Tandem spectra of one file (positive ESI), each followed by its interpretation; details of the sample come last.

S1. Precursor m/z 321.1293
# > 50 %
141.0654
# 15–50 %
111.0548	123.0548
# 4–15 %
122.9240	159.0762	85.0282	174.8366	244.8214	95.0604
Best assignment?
C12H21N2O8+; most likely C12H20N2O8 as [M+H]+. No structure assigned. Confidence 0.97. It comes off at 92 s.
Peaks: 85.0282 C4H5O2+ | 95.0604 C5H7N2+ | 111.0548 C5H7N2O+ | 123.0548 C6H7N2O+ loss of C6H14O7 | 141.0654 C6H9N2O2+ loss of C6H12O6 | 159.0762 C6H11N2O3+ loss of C6H10O5

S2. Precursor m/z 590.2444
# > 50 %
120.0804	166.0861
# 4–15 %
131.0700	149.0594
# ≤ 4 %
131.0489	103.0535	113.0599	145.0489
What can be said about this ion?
Composition C26H40NO14+; not identified further. Class: Carboxylic acids and derivatives. Confidence 0.99. It comes off at 121 s.
Peaks: 120.0804 C8H10N+ | 131.0700 C6H11O3+ | 149.0594 C9H9O2+ | 166.0861 C9H12NO2+

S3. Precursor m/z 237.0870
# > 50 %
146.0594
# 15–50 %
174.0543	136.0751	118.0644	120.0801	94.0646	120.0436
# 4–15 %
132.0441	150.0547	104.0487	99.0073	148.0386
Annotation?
Tentative: Formylkynurenine (C11H12N2O4, [M+H]+), NC(CC(=O)c1ccccc1NC=O)C(=O)O, or a close isomer. Compound class: Organooxygen compounds. It comes off at 118 s.
Peaks: 94.0646 C6H8N+ loss of C5H5NO4 | 99.0073 C4H3O3+ loss of C7H10N2O | 104.0487 C7H6N+ loss of C4H7NO4 | 118.0644 C8H8N+ loss of C3H5NO4 | 120.0436 C7H6NO+ loss of C4H7NO3 | 132.0441 C8H6NO+ loss of C3H7NO3 | 136.0751 C8H10NO+ loss of C3H3NO3 | 146.0594 C9H8NO+ loss of C2H5NO3 | 148.0386 C8H6NO2+ loss of C3H7NO2 | 150.0547 C8H8NO2+ loss of C3H5NO2 | 174.0543 C10H8NO2+ loss of CH5NO2

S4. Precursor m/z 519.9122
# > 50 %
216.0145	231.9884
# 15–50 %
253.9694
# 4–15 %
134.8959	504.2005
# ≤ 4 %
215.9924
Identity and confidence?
Unassigned. It comes off at 94 s.

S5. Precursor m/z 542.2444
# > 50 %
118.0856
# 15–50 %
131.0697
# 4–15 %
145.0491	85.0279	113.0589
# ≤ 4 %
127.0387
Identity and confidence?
Tentative composition C22H40NO14+. Confidence 0.53. It comes off at 115 s.
Peaks: 85.0279 C4H5O2+ | 113.0589 C6H9O2+ | 118.0856 C5H12NO2+ | 131.0697 C6H11O3+ | 145.0491 C6H9O4+

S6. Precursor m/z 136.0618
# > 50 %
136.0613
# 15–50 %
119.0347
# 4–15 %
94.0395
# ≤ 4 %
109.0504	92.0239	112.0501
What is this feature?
Composition C5H6N5+; not identified further. Class: Imidazopyrimidines. Confidence 1.00. It comes off at 108 s.
Peaks: 92.0239 C4H2N3+ loss of CH4N2 | 94.0395 C4H4N3+ loss of CH2N2 | 109.0504 C4H5N4+ loss of HCN | 119.0347 C5H3N4+ loss of NH3 | 136.0613 C5H6N5+ precursor

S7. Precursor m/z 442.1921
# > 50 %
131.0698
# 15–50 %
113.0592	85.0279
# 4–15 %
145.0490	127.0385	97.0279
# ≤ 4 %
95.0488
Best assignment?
C17H32NO12+; most likely C17H28O12 as [M+NH4]+. No structure assigned. Confidence 0.99. It comes off at 120 s.
Peaks: 85.0279 C4H5O2+ | 97.0279 C5H5O2+ | 113.0592 C6H9O2+ | 127.0385 C6H7O3+ | 131.0698 C6H11O3+ | 145.0490 C6H9O4+

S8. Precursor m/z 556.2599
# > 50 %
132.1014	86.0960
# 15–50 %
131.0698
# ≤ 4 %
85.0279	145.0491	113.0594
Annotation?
Tentative composition C23H42NO14+. Confidence 0.81. It comes off at 116 s.
Peaks: 86.0960 C5H12N+ | 131.0698 C6H11O3+ | 132.1014 C6H14NO2+

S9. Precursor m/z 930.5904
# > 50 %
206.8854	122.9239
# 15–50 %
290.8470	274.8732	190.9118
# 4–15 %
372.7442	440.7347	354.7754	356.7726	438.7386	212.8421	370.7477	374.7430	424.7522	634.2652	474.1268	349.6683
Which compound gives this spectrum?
Unknown. It comes off at 95 s.

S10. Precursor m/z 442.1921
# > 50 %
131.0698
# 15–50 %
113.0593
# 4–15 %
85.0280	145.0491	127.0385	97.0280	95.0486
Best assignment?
C17H32NO12+; most likely C17H28O12 as [M+NH4]+. No structure assigned. Confidence 0.99. It comes off at 116 s.
Peaks: 85.0280 C4H5O2+ | 95.0486 C6H7O+ | 97.0280 C5H5O2+ | 113.0593 C6H9O2+ | 127.0385 C6H7O3+ | 131.0698 C6H11O3+ | 145.0491 C6H9O4+

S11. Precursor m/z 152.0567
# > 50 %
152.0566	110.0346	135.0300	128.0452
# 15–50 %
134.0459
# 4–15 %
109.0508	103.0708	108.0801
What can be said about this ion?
C5H5N5O, seen as [M+H]+. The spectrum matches guanine, N=c1nc(O)c2nc[nH]c2[nH]1 (MSI level 2). Stereochemistry is not determined. Belongs to Imidazopyrimidines. It comes off at 108 s.
Peaks: 109.0508 C4H5N4+ loss of HNCO | 110.0346 C4H4N3O+ loss of CH2N2 | 134.0459 C5H4N5+ loss of H2O | 135.0300 C5H3N4O+ loss of NH3 | 152.0566 C5H6N5O+ precursor

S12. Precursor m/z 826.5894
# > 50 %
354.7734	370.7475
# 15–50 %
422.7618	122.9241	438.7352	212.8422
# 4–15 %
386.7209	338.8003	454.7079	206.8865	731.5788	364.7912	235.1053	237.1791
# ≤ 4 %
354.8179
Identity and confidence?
Unknown. It comes off at 95 s.

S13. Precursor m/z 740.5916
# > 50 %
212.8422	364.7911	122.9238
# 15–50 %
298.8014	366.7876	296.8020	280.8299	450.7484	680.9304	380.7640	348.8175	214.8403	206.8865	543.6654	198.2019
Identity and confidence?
No annotation. It comes off at 97 s.

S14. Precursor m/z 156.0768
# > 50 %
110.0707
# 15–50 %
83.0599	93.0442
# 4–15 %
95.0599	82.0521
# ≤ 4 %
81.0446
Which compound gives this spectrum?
Putatively histidine (C6H9N3O2, [M+H]+): NC(Cc1c[nH]cn1)C(=O)O A positional isomer or stereoisomer could give the same spectrum. Belongs to Organic acids and derivatives > Carboxylic acids and derivatives. It comes off at 97 s.
Peaks: 83.0599 C4H7N2+ from *Cc1c[nH]cn1 | 93.0442 C5H5N2+ loss of CH5NO2 | 95.0599 C5H7N2+ loss of CH3NO2 | 110.0707 C5H8N3+ histidine immonium

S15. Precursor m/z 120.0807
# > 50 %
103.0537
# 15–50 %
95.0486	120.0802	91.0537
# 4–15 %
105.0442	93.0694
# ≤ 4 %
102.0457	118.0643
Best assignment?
Composition C8H10N+; not identified further. Confidence 1.00. It comes off at 123 s.
Peaks: 91.0537 C7H7+ loss of CH3N | 93.0694 C7H9+ loss of HCN | 103.0537 C8H7+ loss of NH3 | 120.0802 C8H10N+ precursor

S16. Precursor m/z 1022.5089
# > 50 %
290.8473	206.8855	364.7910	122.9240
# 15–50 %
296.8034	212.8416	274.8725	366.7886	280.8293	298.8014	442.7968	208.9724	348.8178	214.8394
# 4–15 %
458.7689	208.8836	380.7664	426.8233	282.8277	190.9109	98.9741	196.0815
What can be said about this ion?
No confident match or formula. It comes off at 98 s.

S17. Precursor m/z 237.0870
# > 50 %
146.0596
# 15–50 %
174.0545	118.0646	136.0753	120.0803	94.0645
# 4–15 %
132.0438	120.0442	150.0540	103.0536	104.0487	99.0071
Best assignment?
[M+H]+ of C11H12N2O4. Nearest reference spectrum Formylkynurenine, NC(CC(=O)c1ccccc1NC=O)C(=O)O; the fit is partial, so an isomer is as likely. Class: Organic oxygen compounds > Organooxygen compounds. It comes off at 122 s.
Peaks: 94.0645 C6H8N+ loss of C5H5NO4 | 99.0071 C4H3O3+ loss of C7H10N2O | 104.0487 C7H6N+ loss of C4H7NO4 | 118.0646 C8H8N+ loss of C3H5NO4 | 120.0442 C7H6NO+ loss of C4H7NO3 | 132.0438 C8H6NO+ loss of C3H7NO3 | 136.0753 C8H10NO+ loss of C3H3NO3 | 146.0596 C9H8NO+ loss of C2H5NO3 | 150.0540 C8H8NO2+ loss of C3H5NO2 | 174.0545 C10H8NO2+ loss of CH5NO2

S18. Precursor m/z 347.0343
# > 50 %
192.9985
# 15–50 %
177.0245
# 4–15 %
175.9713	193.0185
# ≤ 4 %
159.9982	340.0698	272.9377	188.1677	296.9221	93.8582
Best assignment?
Not annotated. It comes off at 101 s.

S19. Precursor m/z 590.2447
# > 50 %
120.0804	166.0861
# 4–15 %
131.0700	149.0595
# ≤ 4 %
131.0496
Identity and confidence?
Composition C26H40NO14+; not identified further. Class: Carboxylic acids and derivatives. Confidence 0.99. It comes off at 114 s.
Peaks: 120.0804 C8H10N+ | 131.0700 C6H11O3+ | 149.0595 C9H9O2+ | 166.0861 C9H12NO2+

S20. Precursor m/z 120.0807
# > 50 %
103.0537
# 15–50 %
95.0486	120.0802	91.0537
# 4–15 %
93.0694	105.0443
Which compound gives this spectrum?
Composition C8H10N+; not identified further. Confidence 1.00. It comes off at 116 s.
Peaks: 91.0537 C7H7+ loss of CH3N | 93.0694 C7H9+ loss of HCN | 103.0537 C8H7+ loss of NH3 | 120.0802 C8H10N+ precursor

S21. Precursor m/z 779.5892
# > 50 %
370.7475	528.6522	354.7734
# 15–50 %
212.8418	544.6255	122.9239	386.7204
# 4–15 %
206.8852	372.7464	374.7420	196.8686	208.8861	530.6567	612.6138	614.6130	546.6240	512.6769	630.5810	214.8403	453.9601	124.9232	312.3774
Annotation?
Unknown. It comes off at 96 s.

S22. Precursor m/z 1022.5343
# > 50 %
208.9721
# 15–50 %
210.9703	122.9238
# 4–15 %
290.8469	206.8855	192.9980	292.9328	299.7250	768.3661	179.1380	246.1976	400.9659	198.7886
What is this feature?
No annotation. It comes off at 99 s.

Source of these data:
Species: Sorghum bicolor
MS platform: Orbitrap Fusion
Study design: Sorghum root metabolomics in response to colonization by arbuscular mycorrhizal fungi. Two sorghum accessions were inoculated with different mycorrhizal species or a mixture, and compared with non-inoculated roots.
Strain: accession PI56
Material: root
Method: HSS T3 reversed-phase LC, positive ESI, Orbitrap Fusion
Project: Sorghum Root Metabolomics
